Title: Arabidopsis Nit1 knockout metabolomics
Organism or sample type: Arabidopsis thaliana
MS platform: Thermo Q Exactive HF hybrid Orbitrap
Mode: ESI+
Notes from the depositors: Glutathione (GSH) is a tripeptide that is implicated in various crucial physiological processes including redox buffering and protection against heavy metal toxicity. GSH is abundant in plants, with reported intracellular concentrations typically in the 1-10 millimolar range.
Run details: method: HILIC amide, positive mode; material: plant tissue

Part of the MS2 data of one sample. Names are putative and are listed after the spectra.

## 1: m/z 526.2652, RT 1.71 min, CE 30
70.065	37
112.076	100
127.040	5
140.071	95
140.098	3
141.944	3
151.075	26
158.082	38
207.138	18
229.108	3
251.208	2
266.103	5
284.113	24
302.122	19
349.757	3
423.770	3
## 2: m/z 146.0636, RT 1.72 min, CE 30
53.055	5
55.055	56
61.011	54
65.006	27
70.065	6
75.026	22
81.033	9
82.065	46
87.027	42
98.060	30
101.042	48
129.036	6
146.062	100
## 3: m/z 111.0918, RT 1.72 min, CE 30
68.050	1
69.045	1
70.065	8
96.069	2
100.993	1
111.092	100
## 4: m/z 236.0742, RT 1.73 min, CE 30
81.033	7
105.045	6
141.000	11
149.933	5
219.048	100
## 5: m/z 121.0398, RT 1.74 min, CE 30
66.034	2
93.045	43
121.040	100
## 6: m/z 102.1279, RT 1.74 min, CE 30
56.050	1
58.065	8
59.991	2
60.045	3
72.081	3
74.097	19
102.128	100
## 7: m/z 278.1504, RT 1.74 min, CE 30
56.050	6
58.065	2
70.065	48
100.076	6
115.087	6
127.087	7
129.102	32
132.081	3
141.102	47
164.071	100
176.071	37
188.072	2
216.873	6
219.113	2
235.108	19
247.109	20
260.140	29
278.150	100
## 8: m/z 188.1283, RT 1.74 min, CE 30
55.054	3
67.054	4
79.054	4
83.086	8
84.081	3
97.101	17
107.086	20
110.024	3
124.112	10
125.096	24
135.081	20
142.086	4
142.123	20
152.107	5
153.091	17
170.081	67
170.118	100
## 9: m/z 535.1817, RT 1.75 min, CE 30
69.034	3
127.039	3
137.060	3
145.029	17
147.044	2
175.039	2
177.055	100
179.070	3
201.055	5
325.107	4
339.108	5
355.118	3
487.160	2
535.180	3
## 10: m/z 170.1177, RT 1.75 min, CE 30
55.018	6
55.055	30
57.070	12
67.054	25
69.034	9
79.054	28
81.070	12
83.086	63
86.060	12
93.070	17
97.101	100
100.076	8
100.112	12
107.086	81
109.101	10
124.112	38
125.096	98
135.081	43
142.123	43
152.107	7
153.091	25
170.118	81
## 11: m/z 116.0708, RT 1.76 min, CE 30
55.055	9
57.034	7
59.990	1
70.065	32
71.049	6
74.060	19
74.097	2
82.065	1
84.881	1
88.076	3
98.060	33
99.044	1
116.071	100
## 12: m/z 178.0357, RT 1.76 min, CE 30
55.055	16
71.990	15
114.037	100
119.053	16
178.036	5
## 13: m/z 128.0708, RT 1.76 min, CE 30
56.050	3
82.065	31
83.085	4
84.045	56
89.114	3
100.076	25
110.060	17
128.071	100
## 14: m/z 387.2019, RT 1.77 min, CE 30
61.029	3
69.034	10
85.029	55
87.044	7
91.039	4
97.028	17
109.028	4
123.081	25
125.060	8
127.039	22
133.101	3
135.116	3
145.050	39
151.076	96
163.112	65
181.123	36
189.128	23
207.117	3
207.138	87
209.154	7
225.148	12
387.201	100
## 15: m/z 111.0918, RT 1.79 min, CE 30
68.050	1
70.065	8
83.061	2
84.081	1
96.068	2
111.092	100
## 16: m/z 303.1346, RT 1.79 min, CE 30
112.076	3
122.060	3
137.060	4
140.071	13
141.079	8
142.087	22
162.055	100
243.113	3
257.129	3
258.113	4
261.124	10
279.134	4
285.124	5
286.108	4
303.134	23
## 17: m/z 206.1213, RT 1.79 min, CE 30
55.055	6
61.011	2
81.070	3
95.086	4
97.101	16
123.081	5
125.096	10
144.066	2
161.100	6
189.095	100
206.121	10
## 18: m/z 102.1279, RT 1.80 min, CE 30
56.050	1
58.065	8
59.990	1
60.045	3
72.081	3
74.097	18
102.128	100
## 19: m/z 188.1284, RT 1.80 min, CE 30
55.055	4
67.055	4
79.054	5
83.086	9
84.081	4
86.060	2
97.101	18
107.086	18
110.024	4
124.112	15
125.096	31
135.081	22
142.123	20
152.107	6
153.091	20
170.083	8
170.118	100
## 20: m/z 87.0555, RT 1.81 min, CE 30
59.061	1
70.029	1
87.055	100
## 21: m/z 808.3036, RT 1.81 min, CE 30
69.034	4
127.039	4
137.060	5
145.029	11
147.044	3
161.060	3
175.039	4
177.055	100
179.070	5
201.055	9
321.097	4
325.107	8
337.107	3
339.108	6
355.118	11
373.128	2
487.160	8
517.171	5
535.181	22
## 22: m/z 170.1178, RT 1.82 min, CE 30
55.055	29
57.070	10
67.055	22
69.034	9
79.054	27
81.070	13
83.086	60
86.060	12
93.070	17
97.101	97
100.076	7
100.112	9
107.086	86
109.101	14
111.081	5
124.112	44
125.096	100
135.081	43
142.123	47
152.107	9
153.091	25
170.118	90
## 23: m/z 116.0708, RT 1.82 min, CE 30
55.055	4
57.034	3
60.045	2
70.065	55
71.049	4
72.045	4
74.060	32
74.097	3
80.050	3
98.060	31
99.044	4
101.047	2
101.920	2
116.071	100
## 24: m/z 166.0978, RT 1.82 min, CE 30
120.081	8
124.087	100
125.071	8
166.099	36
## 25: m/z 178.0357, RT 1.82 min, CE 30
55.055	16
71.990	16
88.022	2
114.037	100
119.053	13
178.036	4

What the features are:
1 (526.2652): Composition C26H40NO10+; not identified further.
Peaks:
  70.065: C4H8N+
  112.076: C6H10NO+
  127.040: C6H7O3+
  140.071: C7H10NO2+
  151.075: C9H11O2+
  158.082: C7H12NO3+
  207.138: C13H19O2+
  266.103: C13H16NO5+
  284.113: C13H18NO6+
2 (146.0636): Composition C6H12NOS+; not identified further. Estimated probability 1.00.
Peaks:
  55.055: C4H7+
  61.011: C2H5S+
  65.006: CH5OS+
  70.065: C4H8N+
  75.026: C3H7S+
  81.033: C5H5O+
  82.065: C5H8N+
  87.027: C4H7S+
  98.060: C5H8NO+
  101.042: C5H9S+
  129.036: C6H9OS+
  146.062: precursor
3 (111.0918): Composition C6H11N2+; not identified further. Estimated probability 0.99.
Peaks:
  68.050: C4H6N+
  69.045: C3H5N2+
  70.065: C4H8N+
  111.092: precursor
4 (236.0742): Diphenylsulfone, O=S(=O)(c1ccccc1)c1ccccc1 or a close isomer (C12H10O2S, [M+NH4]+).
Peaks:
  81.033: C5H5O+
  141.000: C6H5O2S+
  219.048: C12H11O2S+
Possible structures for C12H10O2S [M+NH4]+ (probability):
  Diphenylsulfone, O=S(=O)(c1ccccc1)c1ccccc1: 48%
  none of these: 52%
5 (121.0398): Composition C6H5N2O+; not identified further. Estimated probability 1.00.
Peaks:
  66.034: C4H4N+
  93.045: C5H5N2+
  121.040: precursor
Possible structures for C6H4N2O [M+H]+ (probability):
  2-formylpyrrole-1-carbonitrile, N#Cn1cccc1C=O: 4%
  pyrrolo[1,2-a]imidazol-5-one, O=C1C=Cc2nccn21: 4%
  5-formyl-1H-pyrrole-2-carbonitrile, N#Cc1ccc(C=O)[nH]1: 4%
  none of these: 88%
6 (102.1279): Ion C6H16N+, likely [M+H]+ of C6H15N; structure open. Class: Organonitrogen compounds.
Peaks:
  58.065: C3H8N+
  72.081: C4H10N+
  74.097: C4H12N+
  102.128: precursor
Possible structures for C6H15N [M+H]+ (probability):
  Triethylamine, CCN(CC)CC: 45%
  none of these: 55%
7 (278.1504): Ion C14H20N3O3+, likely [M+H]+ of C14H19N3O3; structure open.
Peaks:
  56.050: C3H6N+
  70.065: C4H8N+
  100.076: C5H10NO+
  115.087: C5H11N2O+
  127.087: C6H11N2O+
  129.102: C6H13N2O+
  141.102: C7H13N2O+
  164.071: C9H10NO2+
  176.071: C10H10NO2+
  235.108: C12H15N2O3+
  247.109: C13H15N2O3+
  260.140: C14H18N3O2+
  278.150: precursor
8 (188.1283): Ion C9H18NO3+, likely [M+H]+ of C9H17NO3; structure open. Estimated probability 0.95.
Peaks:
  83.086: C6H11+
  97.101: C7H13+
  107.086: C8H11+
  124.112: C8H14N+
  125.096: C8H13O+
  135.081: C9H11O+
  142.086: C7H12NO2+
  142.123: C8H16NO+
  152.107: C9H14NO+
  153.091: C9H13O2+
  170.118: C9H16NO2+
Possible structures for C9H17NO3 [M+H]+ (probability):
  9-amino-9-oxononanoic acid, NC(=O)CCCCCCCC(=O)O: 34%
  8-amino-7-oxononanoic acid, CC(N)C(=O)CCCCCC(=O)O: 7%
  8-amino-2-methyl-8-oxooctanoic acid, CC(CCCCCC(N)=O)C(=O)O: 5%
  none of these: 54%
9 (535.1817): Composition C26H31O12+; not identified further.
Peaks:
  145.029: C9H5O2+
  177.055: C10H9O3+
  201.055: C12H9O3+
  325.107: C19H17O5+
  339.108: C16H19O8+
  535.180: precursor
10 (170.1177): Composition C9H16NO2+; not identified further.
Peaks:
  55.018: C3H3O+
  55.055: C4H7+
  57.070: C4H9+
  67.054: C5H7+
  69.034: C4H5O+
  79.054: C6H7+
  81.070: C6H9+
  83.086: C6H11+
  86.060: C4H8NO+
  93.070: C7H9+
  97.101: C7H13+
  100.076: C5H10NO+
  100.112: C6H14N+
  107.086: C8H11+
  109.101: C8H13+
  124.112: C8H14N+
  125.096: C8H13O+
  135.081: C9H11O+
  142.123: C8H16NO+
  152.107: C9H14NO+
  153.091: C9H13O2+
  170.118: precursor
11 (116.0708): Ion C5H10NO2+, likely [M+H]+ of C5H9NO2; structure open. Estimated probability 0.90.
Peaks:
  55.055: C4H7+
  57.034: C3H5O+
  70.065: C4H8N+
  71.049: C4H7O+
  74.060: C3H8NO+
  88.076: C4H10NO+
  98.060: C5H8NO+
  116.071: precursor
12 (178.0357): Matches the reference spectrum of sulforaphane. Formula C6H11NOS2, ion [M+H]+, structure CS(=O)CCCCN=C=S.
Peaks:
  55.055: C4H7+
  71.990: C2H2NS+
  114.037: C5H8NS+ from *CCCCN=C=S
  119.053: C5H11OS+ from *CCCCS(C)=O
  178.036: precursor
13 (128.0708): Composition C6H10NO2+; not identified further. Estimated probability 1.00.
Peaks:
  56.050: C3H6N+
  82.065: C5H8N+
  84.045: C4H6NO+
  100.076: C5H10NO+
  110.060: C6H8NO+
  128.071: precursor
14 (387.2019): Composition C19H31O8+; not identified further.
Peaks:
  69.034: C4H5O+
  85.029: C4H5O2+
  87.044: C4H7O2+
  91.039: C3H7O3+
  97.028: C5H5O2+
  109.028: C6H5O2+
  123.081: C8H11O+
  125.060: C7H9O2+
  127.039: C6H7O3+
  145.050: C6H9O4+
  151.076: C9H11O2+
  163.112: C11H15O+
  181.123: C11H17O2+
  189.128: C13H17O+
  207.138: C13H19O2+
  209.154: C13H21O2+
  225.148: C13H21O3+
  387.201: precursor
15 (111.0918): Composition C6H11N2+; not identified further.
Peaks:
  68.050: C4H6N+
  70.065: C4H8N+
  83.061: C4H7N2+
  84.081: C5H10N+
  111.092: precursor
16 (303.1346): Ion C16H19N2O4+, likely [M+H]+ of C16H18N2O4; structure open.
Peaks:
  137.060: C8H9O2+
  140.071: C7H10NO2+
  142.087: C7H12NO2+
  162.055: C9H8NO2+
  261.124: C14H17N2O3+
  285.124: C16H17N2O3+
  286.108: C16H16NO4+
  303.134: precursor
17 (206.1213): Composition C9H20NO2S+; not identified further.
Peaks:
  55.055: C4H7+
  95.086: C7H11+
  97.101: C7H13+
  123.081: C8H11O+
  125.096: C8H13O+
  161.100: C8H17OS+
  189.095: C9H17O2S+
  206.121: precursor
18 (102.1279): Ion C6H16N+, likely [M+H]+ of C6H15N; structure open.
Peaks:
  58.065: C3H8N+
  72.081: C4H10N+
  74.097: C4H12N+
  102.128: precursor
Possible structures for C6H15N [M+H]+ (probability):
  Triethylamine, CCN(CC)CC: 45%
  none of these: 55%
19 (188.1284): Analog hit: Azelaic acid | O=C(O)CCCCCCCC(=O)O | [M+H]+ | delta -0.9840 | +HN -O. Formula C9H17NO3, [M+H]+. The scaffold is a hypothesis.
Peaks:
  55.055: C4H7+
  67.055: C5H7+
  79.054: C6H7+
  83.086: C6H11+
  84.081: C5H10N+
  97.101: C7H13+
  107.086: C8H11+
  124.112: C8H14N+
  125.096: C8H13O+
  135.081: C9H11O+
  142.123: C8H16NO+
  152.107: C9H14NO+
  153.091: C9H13O2+
  170.118: C9H16NO2+
20 (87.0555): Ion C3H7N2O+, likely [M+H]+ of C3H6N2O; structure open. Estimated probability 0.96.
Peaks:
  59.061: C2H7N2+
  70.029: C3H4NO+
  87.055: precursor
Possible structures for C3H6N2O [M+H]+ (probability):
  2-Imidazolidinone, O=C1NCCN1: 16%
  N-(1-aminoethenyl)formamide, C=C(N)NC=O: 10%
  3-oxopropanimidamide, N=C(N)CC=O: 8%
  2-oxopropanimidamide, CC(=O)C(=N)N: 7%
  3-aminoazetidin-2-one, NC1CNC1=O: 4%
  none of these: 55%
21 (808.3036): Ion C38H50NO18+, likely [M+NH4]+ of C38H46O18; structure open.
Peaks:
  127.039: C6H7O3+
  137.060: C8H9O2+
  145.029: C9H5O2+
  177.055: C10H9O3+
  179.070: C10H11O3+
  201.055: C12H9O3+
  321.097: C16H17O7+
  325.107: C19H17O5+
  339.108: C16H19O8+
  355.118: C20H19O6+
  487.160: C25H27O10+
  517.171: C26H29O11+
  535.181: C26H31O12+
22 (170.1178): Composition C9H16NO2+; not identified further.
Peaks:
  55.055: C4H7+
  57.070: C4H9+
  67.055: C5H7+
  69.034: C4H5O+
  79.054: C6H7+
  81.070: C6H9+
  83.086: C6H11+
  86.060: C4H8NO+
  93.070: C7H9+
  97.101: C7H13+
  100.076: C5H10NO+
  100.112: C6H14N+
  107.086: C8H11+
  109.101: C8H13+
  111.081: C7H11O+
  124.112: C8H14N+
  125.096: C8H13O+
  135.081: C9H11O+
  142.123: C8H16NO+
  152.107: C9H14NO+
  153.091: C9H13O2+
  170.118: precursor
23 (116.0708): Ion C5H10NO2+, likely [M+H]+ of C5H9NO2; structure open. Estimated probability 0.91.
Peaks:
  55.055: C4H7+
  57.034: C3H5O+
  70.065: C4H8N+
  71.049: C4H7O+
  72.045: C3H6NO+
  74.060: C3H8NO+
  80.050: C5H6N+
  98.060: C5H8NO+
  99.044: C5H7O2+
  116.071: precursor
24 (166.0978): Ion C8H12N3O+, likely [M+H]+ of C8H11N3O; structure open. Estimated probability 0.85.
Peaks:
  124.087: C6H10N3+
  125.071: C6H9N2O+
  166.099: precursor
25 (178.0357): sulforaphane, C[S+]([O-])CCCCN=C=S or a close isomer (C6H11NOS2, [M+H]+).
Peaks:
  55.055: C4H7+
  71.990: C2H2NS+
  114.037: C5H8NS+
  119.053: C5H11OS+
  178.036: precursor
Possible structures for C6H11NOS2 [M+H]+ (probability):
  sulforaphane, C[S+]([O-])CCCCN=C=S: 46%
  none of these: 54%
